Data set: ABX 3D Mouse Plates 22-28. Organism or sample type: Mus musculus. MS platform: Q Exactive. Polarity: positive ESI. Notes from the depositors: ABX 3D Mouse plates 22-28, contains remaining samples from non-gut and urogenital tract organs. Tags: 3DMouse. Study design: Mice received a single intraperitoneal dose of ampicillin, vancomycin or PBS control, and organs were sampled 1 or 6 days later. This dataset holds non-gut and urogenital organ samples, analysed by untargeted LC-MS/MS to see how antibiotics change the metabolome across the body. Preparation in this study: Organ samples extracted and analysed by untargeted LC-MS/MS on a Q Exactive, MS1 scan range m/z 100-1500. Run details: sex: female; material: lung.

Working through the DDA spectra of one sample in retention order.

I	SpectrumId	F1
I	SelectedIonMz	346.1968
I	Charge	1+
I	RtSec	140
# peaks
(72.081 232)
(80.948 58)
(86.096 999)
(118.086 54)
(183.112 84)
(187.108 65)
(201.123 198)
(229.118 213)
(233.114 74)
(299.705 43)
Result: Likely formula C15H27N3O6 ([M+H]+, ion C15H28N3O6+). Likely class: Polypeptides.
Peaks: 72.081 = C4H10N+; 86.096 = C5H12N+; 118.086 = C5H12NO2+; 183.112 = C9H15N2O2+ (C6H13NO4 lost); 187.108 = C8H15N2O3+ (C7H13NO3 lost); 201.123 = C9H17N2O3+ (C6H11NO3 lost); 229.118 = C10H17N2O4+ (C5H11NO2 lost); 233.114 = C9H17N2O5+ (C6H11NO lost)
Candidates for C15H27N3O6 [M+H]+, with the chance of each: Ile-Asp-Val, CCC(C)C(N)C(=O)NC(CC(=O)O)C(=O)NC(C(=O)O)C(C)C, p=48%; Leu-Asp-Val, CC(C)CC(N)C(=O)NC(CC(=O)O)C(=O)NC(C(=O)O)C(C)C, p=17%; none of these, p=35%

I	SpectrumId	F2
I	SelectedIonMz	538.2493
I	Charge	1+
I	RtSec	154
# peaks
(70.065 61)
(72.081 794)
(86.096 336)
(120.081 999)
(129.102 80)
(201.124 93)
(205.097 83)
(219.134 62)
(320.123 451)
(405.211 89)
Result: Likely formula C24H35N5O9 ([M+H]+, ion C24H36N5O9+). Likely class: Polypeptides.
Peaks: 70.065 = C4H8N+; 72.081 = C4H10N+; 86.096 = C5H12N+; 120.081 = C8H10N+; 129.102 = C6H13N2O+; 201.124 = C9H17N2O3+; 205.097 = C11H13N2O2+; 219.134 = C9H19N2O4+; 320.123 = C15H18N3O5+; 405.211 = C19H33O9+ (C5H3N5 lost)

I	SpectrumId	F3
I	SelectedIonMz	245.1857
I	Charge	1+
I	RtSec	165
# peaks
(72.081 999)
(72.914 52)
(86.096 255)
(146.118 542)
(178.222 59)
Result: Likely formula C12H24N2O3 ([M+H]+, ion C12H25N2O3+). Likely class: Carboxylic acids and derivatives.
Peaks: 72.081 = C4H10N+ (C8H15NO3 lost); 86.096 = C5H12N+ (C7H13NO3 lost); 146.118 = C7H16NO2+ (C5H9NO lost)

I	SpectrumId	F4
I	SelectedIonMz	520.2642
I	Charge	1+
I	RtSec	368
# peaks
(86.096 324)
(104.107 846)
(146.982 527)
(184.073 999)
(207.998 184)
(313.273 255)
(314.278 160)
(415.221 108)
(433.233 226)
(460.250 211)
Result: Ion formula C22H44NNaO9P+; adduct and structure open. Likely class: Glycerophospholipids.
Peaks: 86.096 = C5H12N+; 104.107 = C5H14NO+; 146.982 = C2H5NaO4P+; 207.998 = C3H8NNaO6P+; 313.273 = C19H37O3+; 415.221 = C19H37NaO6P+ (C3H7NO3 lost); 433.233 = C19H39NaO7P+ (C3H5NO2 lost)

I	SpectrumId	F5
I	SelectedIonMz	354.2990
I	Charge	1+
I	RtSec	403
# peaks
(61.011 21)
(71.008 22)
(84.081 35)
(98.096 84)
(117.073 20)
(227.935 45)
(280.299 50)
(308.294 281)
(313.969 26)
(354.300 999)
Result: Likely formula C21H39NO3 ([M+H]+, ion C21H40NO3+).
Peaks: 84.081 = C5H10N+; 98.096 = C6H12N+; 280.299 = C19H38N+ (C2H2O3 lost); 308.294 = C20H38NO+ (CH2O2 lost); 354.300 = precursor

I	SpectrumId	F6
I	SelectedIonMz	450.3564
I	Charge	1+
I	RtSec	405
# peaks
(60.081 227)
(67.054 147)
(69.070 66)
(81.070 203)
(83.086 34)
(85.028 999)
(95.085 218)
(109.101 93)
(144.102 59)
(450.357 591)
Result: Level 3: CAR 20:3 | C27H47NO4 | [M+H]+.
Peaks: 60.081 = C3H10N+; 67.054 = C5H7+; 69.070 = C5H9+; 81.070 = C6H9+; 85.028 = C4H5O2+; 95.085 = C7H11+; 109.101 = C8H13+; 144.102 = C7H14NO2+; 450.357 = precursor

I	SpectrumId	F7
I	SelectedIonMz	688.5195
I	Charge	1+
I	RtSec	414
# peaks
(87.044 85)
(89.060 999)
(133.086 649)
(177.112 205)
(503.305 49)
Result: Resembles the [M+NH4]+ spectrum of Polidocanol (CCCCCCCCCCCCOCCOCCOCCOCCOCCOCCOCCOCCOCCO, m/z 600.4681); the precursor differs by +C4H8O2. That gives C34H70O12 ([M+NH4]+). The formula is firmer than the structure.
Peaks: 87.044 = C4H7O2+; 89.060 = C4H9O2+; 133.086 = C6H13O3+; 177.112 = C8H17O4+; 503.305 = C22H47O12+ (C12H27N lost)

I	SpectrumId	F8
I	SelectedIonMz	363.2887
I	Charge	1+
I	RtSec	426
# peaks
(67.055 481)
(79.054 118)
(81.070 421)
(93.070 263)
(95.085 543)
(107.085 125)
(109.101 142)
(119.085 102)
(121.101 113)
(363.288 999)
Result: Ion formula C23H39O3+; adduct and structure open.
Peaks: 67.055 = C5H7+; 79.054 = C6H7+; 81.070 = C6H9+; 93.070 = C7H9+; 95.085 = C7H11+; 107.085 = C8H11+; 109.101 = C8H13+; 119.085 = C9H11+; 121.101 = C9H13+; 363.288 = precursor

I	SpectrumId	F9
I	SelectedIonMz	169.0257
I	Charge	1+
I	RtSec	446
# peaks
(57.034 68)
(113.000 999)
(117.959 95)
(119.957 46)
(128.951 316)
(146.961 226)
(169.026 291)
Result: Likely formula C4H9O5P ([M+H]+, ion C4H10O5P+). Likely class: Organic phosphoric acids and derivatives.
Peaks: 57.034 = C3H5O+ (CH5O4P lost); 113.000 = CH6O4P+ (C3H4O lost); 169.026 = precursor
Candidates for C4H9O5P [M+H]+, with the chance of each: methyl oxiran-2-ylmethyl hydrogen phosphate, COP(=O)(O)OCC1CO1, p=13%; COP1(=O)OCC(O)CO1, p=3%; none of these, p=84%

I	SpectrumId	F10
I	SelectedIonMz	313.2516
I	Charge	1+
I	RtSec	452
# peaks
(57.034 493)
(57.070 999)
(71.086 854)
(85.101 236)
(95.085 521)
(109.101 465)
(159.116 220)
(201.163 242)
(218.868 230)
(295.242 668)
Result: Tentative composition C22H33O+.
Peaks: 57.034 = C3H5O+; 57.070 = C4H9+; 71.086 = C5H11+; 85.101 = C6H13+; 95.085 = C7H11+; 109.101 = C8H13+; 159.116 = C12H15+ (C10H18O lost); 201.163 = C15H21+ (C7H12O lost); 295.242 = C22H31+ (H2O lost)

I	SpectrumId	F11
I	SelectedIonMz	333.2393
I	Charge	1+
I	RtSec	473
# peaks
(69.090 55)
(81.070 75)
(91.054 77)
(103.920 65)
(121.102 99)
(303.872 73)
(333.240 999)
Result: Ion formula C19H34NaO3+; adduct and structure open. This ion alone may not settle the call.
Peaks: 81.070 = C6H9+; 91.054 = C7H7+; 121.102 = C9H13+; 333.240 = precursor

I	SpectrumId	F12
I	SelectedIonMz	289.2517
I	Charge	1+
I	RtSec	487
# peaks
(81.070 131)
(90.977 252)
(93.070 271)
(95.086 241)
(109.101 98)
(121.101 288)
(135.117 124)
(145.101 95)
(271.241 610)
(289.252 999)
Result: Ion formula C20H33O+; adduct and structure open. Likely class: Fatty Acyls.
Peaks: 81.070 = C6H9+; 93.070 = C7H9+ (C13H24O lost); 95.086 = C7H11+ (C13H22O lost); 109.101 = C8H13+ (C12H20O lost); 121.101 = C9H13+ (C11H20O lost); 135.117 = C10H15+ (C10H18O lost); 145.101 = C11H13+ (C9H20O lost); 271.241 = C20H31+ (H2O lost); 289.252 = precursor

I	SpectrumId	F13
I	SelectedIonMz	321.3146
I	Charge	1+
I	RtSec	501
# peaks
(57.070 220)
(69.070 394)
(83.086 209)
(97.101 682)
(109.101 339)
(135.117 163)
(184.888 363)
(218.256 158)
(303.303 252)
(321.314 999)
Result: Lipid FA 22:1 (C22H42O2, [M+H-H2O]+); chains and positions are not fixed.
Peaks: 57.070 = C4H9+; 69.070 = C5H9+; 83.086 = C6H11+; 97.101 = C7H13+; 109.101 = C8H13+; 135.117 = C10H15+ (C12H26O lost); 321.314 = precursor
